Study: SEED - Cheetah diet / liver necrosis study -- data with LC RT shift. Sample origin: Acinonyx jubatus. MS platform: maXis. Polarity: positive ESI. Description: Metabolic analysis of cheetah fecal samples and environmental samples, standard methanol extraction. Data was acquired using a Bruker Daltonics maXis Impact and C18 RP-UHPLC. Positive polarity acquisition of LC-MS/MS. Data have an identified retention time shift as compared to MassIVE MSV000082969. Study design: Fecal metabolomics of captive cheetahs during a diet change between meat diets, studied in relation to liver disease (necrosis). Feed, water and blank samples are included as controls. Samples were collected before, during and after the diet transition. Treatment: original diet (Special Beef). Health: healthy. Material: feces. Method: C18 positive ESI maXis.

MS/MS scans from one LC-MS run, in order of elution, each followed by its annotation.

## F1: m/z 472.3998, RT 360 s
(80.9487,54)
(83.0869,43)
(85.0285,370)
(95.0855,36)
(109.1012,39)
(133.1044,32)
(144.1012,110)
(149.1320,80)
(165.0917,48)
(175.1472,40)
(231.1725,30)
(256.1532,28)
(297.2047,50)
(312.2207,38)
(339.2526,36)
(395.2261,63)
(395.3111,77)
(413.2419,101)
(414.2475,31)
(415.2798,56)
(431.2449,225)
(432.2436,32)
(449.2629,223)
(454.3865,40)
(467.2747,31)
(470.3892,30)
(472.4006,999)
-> Level 3: CAR 20:0;O | C27H53NO5 | [M+H]+.
Peaks:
- 85.0285 = C4H5O2+
- 95.0855 = C7H11+
- 109.1012 = C8H13+
- 144.1012 = C7H14NO2+
- 149.1320 = C11H17+
- 165.0917 = C10H13O2+
- 472.4006 = precursor

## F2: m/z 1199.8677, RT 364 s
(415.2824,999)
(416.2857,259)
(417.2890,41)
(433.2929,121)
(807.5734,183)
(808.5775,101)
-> Unknown.

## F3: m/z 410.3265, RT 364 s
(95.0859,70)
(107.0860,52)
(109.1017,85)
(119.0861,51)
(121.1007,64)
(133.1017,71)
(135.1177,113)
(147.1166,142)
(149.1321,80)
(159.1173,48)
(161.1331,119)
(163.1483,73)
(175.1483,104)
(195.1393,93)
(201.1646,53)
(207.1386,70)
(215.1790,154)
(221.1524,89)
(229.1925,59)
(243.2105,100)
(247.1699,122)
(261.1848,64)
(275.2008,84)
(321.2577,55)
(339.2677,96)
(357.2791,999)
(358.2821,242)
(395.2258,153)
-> Formula C24H40O4, ion [M+NH4]+. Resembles Deoxycholic acid (C1CC2(C)C(CCC3C2CC(O)C2(C)C(C(C)CCC(=O)O)CCC32)CC1O) but not peak for peak; possibly an isomer. The spectrum does not separate it from ChenoDeoxyCholic acid (CC(CCC(=O)O)C1CCC2C3C(O)CC4CC(O)CCC4(C)C3CCC12C). Compound class: Lipids and lipid-like molecules / Steroids and steroid derivatives.
Peaks:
- 95.0859 = C7H11+
- 107.0860 = C8H11+
- 109.1017 = C8H13+
- 119.0861 = C9H11+
- 121.1007 = C9H13+
- 133.1017 = C10H13+
- 135.1177 = C10H15+
- 147.1166 = C11H15+
- 149.1321 = C11H17+
- 159.1173 = C12H15+
- 161.1331 = C12H17+
- 163.1483 = C12H19+
- 175.1483 = C13H19+
- 201.1646 = C15H21+
- 215.1790 = C16H23+ (C8H21NO4 lost)
- 321.2577 = C24H33+ (H11NO4 lost)
- 339.2677 = C24H35O+ (H9NO3 lost)
- 357.2791 = C24H37O2+ (2 H2O + NH3 lost)

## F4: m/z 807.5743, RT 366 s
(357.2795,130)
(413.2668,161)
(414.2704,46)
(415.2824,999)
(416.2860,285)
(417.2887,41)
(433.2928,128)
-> Composition C48H80NaO8+; not identified further. Likely class: Steroids and steroid derivatives. (p = 1.00).
Peaks:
- 357.2795 = C24H37O2+
- 413.2668 = C24H38NaO4+
- 415.2824 = C24H40NaO4+
- 433.2928 = C24H42NaO5+

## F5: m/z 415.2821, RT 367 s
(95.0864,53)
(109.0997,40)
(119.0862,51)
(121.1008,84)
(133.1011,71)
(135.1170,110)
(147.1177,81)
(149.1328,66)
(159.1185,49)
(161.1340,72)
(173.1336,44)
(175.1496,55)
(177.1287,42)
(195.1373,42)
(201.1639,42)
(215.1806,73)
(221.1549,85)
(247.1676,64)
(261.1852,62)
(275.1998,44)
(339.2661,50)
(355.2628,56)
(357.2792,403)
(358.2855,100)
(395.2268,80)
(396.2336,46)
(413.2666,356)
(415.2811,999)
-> [M+Na]+ of C24H40O4. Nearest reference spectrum Deoxycholic acid, CC(CCC(=O)O)C1CCC2C3CCC4CC(O)CCC4(C)C3CC(O)C12C; the fit is partial, so an isomer is as likely. Could also be ChenoDeoxyCholic acid (CC(CCC(=O)O)C1CCC2C3C(O)CC4CC(O)CCC4(C)C3CCC12C). Belongs to Steroids and steroid derivatives. May be an in-source fragment of F2.
Peaks:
- 95.0864 = C7H11+
- 119.0862 = C9H11+
- 121.1008 = C9H13+
- 133.1011 = C10H13+
- 135.1170 = C10H15+
- 147.1177 = C11H15+
- 149.1328 = C11H17+
- 173.1336 = C13H17+
- 195.1373 = C12H19O2+
- 201.1639 = C15H21+
- 215.1806 = C16H23+
- 221.1549 = C14H21O2+ (C10H19NaO2 lost)
- 247.1676 = C14H24NaO2+ (C10H16O2 lost)
- 261.1852 = C17H25O2+ (C7H15NaO2 lost)
- 339.2661 = C22H36NaO+ (C2H4O3 lost)
- 357.2792 = C24H37O2+ (H3NaO2 lost)
- 415.2811 = precursor

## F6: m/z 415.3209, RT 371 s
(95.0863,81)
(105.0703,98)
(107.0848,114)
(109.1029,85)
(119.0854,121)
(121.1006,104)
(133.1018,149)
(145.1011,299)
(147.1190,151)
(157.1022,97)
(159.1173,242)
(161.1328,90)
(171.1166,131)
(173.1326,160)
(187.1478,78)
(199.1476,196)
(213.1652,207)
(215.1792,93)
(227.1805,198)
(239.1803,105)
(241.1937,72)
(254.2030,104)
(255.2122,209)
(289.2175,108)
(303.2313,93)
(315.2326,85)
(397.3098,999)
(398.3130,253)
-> C27H46O5, seen as [M+H-2H2O]+. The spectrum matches trihydroxycholestanoic acid, CC(CCCC(C)C1CCC2C3C(O)CC4CC(O)CCC4(C)C3CC(O)C12C)C(=O)O (MSI level 2). Compound class: Lipids and lipid-like molecules > Steroids and steroid derivatives.
Peaks:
- 95.0863 = C7H11+
- 105.0703 = C8H9+
- 107.0848 = C8H11+
- 119.0854 = C9H11+
- 121.1006 = C9H13+
- 133.1018 = C10H13+
- 145.1011 = C11H13+
- 157.1022 = C12H13+
- 159.1173 = C12H15+
- 161.1328 = C12H17+
- 171.1166 = C13H15+
- 173.1326 = C13H17+
- 187.1478 = C14H19+
- 199.1476 = C15H19+
- 215.1792 = C16H23+
- 227.1805 = C17H23+ (C10H20O3 lost)
- 239.1803 = C18H23+ (C9H20O3 lost)
- 254.2030 = C19H26+•
- 289.2175 = C19H29O2+ (C8H14O lost)
- 303.2313 = C20H31O2+ (C7H12O lost)
- 315.2326 = C21H31O2+ (C6H12O lost)
- 397.3098 = C27H41O2+ (H2O lost)

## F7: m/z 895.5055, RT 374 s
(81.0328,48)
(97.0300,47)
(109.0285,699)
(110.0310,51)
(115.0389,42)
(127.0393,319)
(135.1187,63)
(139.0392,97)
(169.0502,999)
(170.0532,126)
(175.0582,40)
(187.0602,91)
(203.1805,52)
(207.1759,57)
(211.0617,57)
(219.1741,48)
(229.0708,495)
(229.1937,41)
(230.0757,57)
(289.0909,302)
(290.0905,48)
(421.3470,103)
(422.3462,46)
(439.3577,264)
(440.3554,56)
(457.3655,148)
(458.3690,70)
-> Composition C47H75O16+; not identified further. Likely class: Prenol lipids. (p = 0.94).
Peaks:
- 81.0328 = C5H5O+
- 109.0285 = C6H5O2+
- 115.0389 = C5H7O3+
- 127.0393 = C6H7O3+
- 139.0392 = C7H7O3+
- 169.0502 = C8H9O4+
- 187.0602 = C8H11O5+
- 203.1805 = C15H23+
- 219.1741 = C15H23O+
- 229.0708 = C10H13O6+
- 421.3470 = C30H45O+
- 439.3577 = C30H47O2+

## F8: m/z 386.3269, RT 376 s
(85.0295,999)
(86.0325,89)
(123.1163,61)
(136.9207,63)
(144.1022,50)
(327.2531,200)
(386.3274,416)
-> [M+H]+ of CAR 15:0, C22H43NO4 (rule-based lipid annotation).
Peaks:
- 85.0295 = C4H5O2+
- 123.1163 = C9H15+
- 144.1022 = C7H14NO2+
- 327.2531 = C19H35O4+ (C3H9N lost)
- 386.3274 = precursor

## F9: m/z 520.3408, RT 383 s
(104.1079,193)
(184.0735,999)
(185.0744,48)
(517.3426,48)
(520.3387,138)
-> [M+H]+ of LPC 18:2, C26H50NO7P (rule-based lipid annotation).
Peaks:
- 104.1079 = C5H14NO+
- 184.0735 = C5H15NO4P+
- 520.3387 = precursor

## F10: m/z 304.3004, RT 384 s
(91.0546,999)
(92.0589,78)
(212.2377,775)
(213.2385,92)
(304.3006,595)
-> Benzododecinium, CCCCCCCCCCCC[N+](C)(C)Cc1ccccc1 or a close isomer (C21H38N, [M]+). Likely class: Benzene and substituted derivatives. (p = 0.95).
Ranked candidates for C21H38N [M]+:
- Benzododecinium, CCCCCCCCCCCC[N+](C)(C)Cc1ccccc1 (0.95)
- not listed (0.05)
Peaks:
- 91.0546 = C7H7+
- 212.2377 = C14H30N+ (C7H8 lost)
- 304.3006 = precursor

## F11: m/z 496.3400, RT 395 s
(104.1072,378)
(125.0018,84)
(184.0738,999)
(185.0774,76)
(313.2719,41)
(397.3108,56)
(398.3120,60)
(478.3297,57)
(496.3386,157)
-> lysophosphatidylcholine; LPC 16:0; C24H50NO7P; [M+H]+.
Peaks:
- 104.1072 = C5H14NO+
- 184.0738 = C5H15NO4P+
- 478.3297 = C24H49NO6P+ (H2O lost)
- 496.3386 = precursor

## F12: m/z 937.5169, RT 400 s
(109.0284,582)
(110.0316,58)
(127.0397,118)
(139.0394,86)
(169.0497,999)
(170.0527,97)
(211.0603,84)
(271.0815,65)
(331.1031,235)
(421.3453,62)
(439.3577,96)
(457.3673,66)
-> Composition C49H77O17+; not identified further. Likely class: Prenol lipids. (p = 0.94).
Peaks:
- 109.0284 = C6H5O2+
- 127.0397 = C6H7O3+
- 139.0394 = C7H7O3+
- 169.0497 = C8H9O4+
- 211.0603 = C10H11O5+
- 271.0815 = C12H15O7+
- 331.1031 = C14H19O9+
- 439.3577 = C30H47O2+
- 457.3673 = C30H49O3+

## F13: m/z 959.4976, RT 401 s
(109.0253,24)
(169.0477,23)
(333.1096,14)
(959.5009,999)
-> C49H76NaO17+; most likely C49H76O17 as [M+Na]+. No structure assigned. Another ion of the same compound would help confirm this. (p = 0.90).
Peaks:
- 109.0253 = C4H6NaO2+
- 169.0477 = C6H10NaO4+
- 333.1096 = C19H18NaO4+
- 959.5009 = precursor

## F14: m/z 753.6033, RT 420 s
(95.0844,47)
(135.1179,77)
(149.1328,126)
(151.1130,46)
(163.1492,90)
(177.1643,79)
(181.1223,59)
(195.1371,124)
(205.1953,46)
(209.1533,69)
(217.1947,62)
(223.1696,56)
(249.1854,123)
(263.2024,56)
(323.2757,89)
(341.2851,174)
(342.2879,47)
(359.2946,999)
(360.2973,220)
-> Composition C48H81O6+; not identified further. Likely class: Steroids and steroid derivatives. (p = 1.00).
Peaks:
- 135.1179 = C10H15+
- 149.1328 = C11H17+
- 163.1492 = C12H19+
- 177.1643 = C13H21+
- 181.1223 = C11H17O2+
- 205.1953 = C15H25+
- 209.1533 = C13H21O2+
- 217.1947 = C16H25+
- 223.1696 = C14H23O2+
- 249.1854 = C16H25O2+
- 341.2851 = C24H37O+
- 359.2946 = C24H39O2+

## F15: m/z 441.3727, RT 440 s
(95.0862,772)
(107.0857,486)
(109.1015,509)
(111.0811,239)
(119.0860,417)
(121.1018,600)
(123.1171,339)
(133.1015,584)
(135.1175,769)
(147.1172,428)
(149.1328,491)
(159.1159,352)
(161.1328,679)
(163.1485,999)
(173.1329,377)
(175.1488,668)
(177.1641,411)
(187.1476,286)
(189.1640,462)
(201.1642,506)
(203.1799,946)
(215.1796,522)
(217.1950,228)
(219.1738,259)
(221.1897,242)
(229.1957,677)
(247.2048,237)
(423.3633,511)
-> Composition C30H49O2+; not identified further. Likely class: Prenol lipids. (p = 1.00).
Peaks:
- 95.0862 = C7H11+
- 107.0857 = C8H11+
- 109.1015 = C8H13+
- 111.0811 = C7H11O+
- 119.0860 = C9H11+
- 121.1018 = C9H13+
- 123.1171 = C9H15+
- 133.1015 = C10H13+
- 135.1175 = C10H15+
- 147.1172 = C11H15+
- 149.1328 = C11H17+
- 161.1328 = C12H17+
- 163.1485 = C12H19+
- 173.1329 = C13H17+
- 175.1488 = C13H19+
- 177.1641 = C13H21+
- 187.1476 = C14H19+
- 189.1640 = C14H21+
- 201.1642 = C15H21+
- 203.1799 = C15H23+
- 215.1796 = C16H23+
- 217.1950 = C16H25+
- 219.1738 = C15H23O+
- 221.1897 = C15H25O+
- 229.1957 = C17H25+
- 423.3633 = C30H47O+ (H2O lost)

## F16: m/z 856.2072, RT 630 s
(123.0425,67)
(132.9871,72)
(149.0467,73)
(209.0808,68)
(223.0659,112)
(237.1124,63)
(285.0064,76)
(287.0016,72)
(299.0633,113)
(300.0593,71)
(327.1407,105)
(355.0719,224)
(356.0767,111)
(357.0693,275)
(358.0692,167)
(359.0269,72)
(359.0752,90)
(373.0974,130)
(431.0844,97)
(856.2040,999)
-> Unassigned.

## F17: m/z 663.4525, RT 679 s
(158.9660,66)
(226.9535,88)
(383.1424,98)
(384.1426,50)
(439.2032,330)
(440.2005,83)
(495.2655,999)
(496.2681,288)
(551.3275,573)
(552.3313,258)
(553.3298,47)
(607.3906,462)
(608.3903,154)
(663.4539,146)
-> [M+H]+ of Tris(2,4-di-tert-butylphenyl)phosphate (C42H63O4P); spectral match. CC(C)(C)c1ccc(OP(=O)(Oc2ccc(C(C)(C)C)cc2C(C)(C)C)Oc2ccc(C(C)(C)C)cc2C(C)(C)C)c(C(C)(C)C)c1. Class: Organic phosphoric acids and derivatives.
Peaks:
- 383.1424 = C22H24O4P+
- 439.2032 = C26H32O4P+
- 495.2655 = C30H40O4P+ (C12H24 lost)
- 551.3275 = C34H48O4P+ (C8H16 lost)
- 607.3906 = C38H56O4P+ (C4H8 lost)
- 663.4539 = precursor

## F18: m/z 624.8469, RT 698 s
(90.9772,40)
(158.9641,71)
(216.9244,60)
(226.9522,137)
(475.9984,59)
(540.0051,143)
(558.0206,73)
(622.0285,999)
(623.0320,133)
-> Not annotated.

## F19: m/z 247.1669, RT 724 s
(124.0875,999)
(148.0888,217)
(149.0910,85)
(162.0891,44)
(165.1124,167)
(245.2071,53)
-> Composition C12H19N6+; not identified further. Another ion of the same compound would help confirm this. (p = 0.91).
Peaks:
- 124.0875 = C6H10N3+ (C6H9N3 lost)

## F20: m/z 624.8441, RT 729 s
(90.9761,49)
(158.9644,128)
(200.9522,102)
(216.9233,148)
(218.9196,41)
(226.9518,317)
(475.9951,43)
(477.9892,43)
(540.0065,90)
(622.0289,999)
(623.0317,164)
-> No confident match or formula.

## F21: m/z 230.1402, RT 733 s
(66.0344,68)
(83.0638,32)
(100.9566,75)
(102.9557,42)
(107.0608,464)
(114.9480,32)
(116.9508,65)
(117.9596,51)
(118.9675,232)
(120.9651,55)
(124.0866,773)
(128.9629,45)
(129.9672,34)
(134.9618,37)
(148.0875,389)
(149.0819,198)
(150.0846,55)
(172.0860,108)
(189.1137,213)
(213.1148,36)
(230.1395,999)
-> Composition C12H16N5+; not identified further. Likely class: Diazines. (p = 1.00).
Peaks:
- 66.0344 = C4H4N+ (C8H12N4 lost)
- 107.0608 = C6H7N2+ (C6H9N3 lost)
- 124.0866 = C6H10N3+ (C6H6N2 lost)
- 148.0875 = C8H10N3+ (C4H6N2 lost)
- 149.0819 = C7H9N4+ (C5H7N lost)
- 189.1137 = C10H13N4+ (C2H3N lost)
- 230.1395 = precursor
